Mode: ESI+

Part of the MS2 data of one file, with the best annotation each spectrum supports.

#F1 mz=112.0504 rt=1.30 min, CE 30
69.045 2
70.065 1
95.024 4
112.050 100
Likely formula C4H5N3O ([M+H]+, ion C4H6N3O+). Estimated probability 0.96.
Chance of each structure for C4H5N3O [M+H]+: Cytosine, N=c1ccnc(O)[nH]1, p=0.14; other, p=0.86

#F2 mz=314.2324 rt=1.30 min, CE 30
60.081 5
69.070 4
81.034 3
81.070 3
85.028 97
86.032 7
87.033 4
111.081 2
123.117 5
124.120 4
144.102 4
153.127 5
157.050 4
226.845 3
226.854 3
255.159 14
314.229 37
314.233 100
Fragments are those of a acylcarnitine. Mass fits CAR 10:1, C17H31NO4, as [M+H]+.

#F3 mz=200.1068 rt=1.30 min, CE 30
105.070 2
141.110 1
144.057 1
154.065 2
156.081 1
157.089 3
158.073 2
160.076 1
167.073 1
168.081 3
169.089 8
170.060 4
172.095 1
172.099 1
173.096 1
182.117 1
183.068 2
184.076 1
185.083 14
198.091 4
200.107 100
Fragment formulas: 170.060 C11H8NO+, 168.081 C12H10N+, 154.065 C11H8N+, 105.070 C8H9+. The ion is C13H14NO+. Estimated probability 1.00.

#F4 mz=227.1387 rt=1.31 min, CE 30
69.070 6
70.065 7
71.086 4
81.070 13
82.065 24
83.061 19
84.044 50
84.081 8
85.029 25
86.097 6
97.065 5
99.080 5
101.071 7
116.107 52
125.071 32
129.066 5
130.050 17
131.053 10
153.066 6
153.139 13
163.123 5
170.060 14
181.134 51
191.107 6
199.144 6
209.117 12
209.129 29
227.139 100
Fragment formulas: 209.129 C11H17N2O2+, 181.134 C10H17N2O+, 125.071 C6H9N2O+, 116.107 C6H14NO+, 85.029 C4H5O2+, 84.044 C4H6NO+. The ion is C11H19N2O3+. Likely class: Carboxylic acids and derivatives. Estimated probability 0.97.

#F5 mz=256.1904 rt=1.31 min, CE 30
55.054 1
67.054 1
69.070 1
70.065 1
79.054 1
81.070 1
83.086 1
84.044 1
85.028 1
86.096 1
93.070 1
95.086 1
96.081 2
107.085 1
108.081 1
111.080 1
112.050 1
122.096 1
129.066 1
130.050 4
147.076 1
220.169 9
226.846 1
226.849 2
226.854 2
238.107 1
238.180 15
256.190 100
Assigned ions: 238.180 C14H24NO2+, 220.169 C14H22NO+, 130.050 C5H8NO3+. The ion is C14H26NO3+. Estimated probability 1.00.
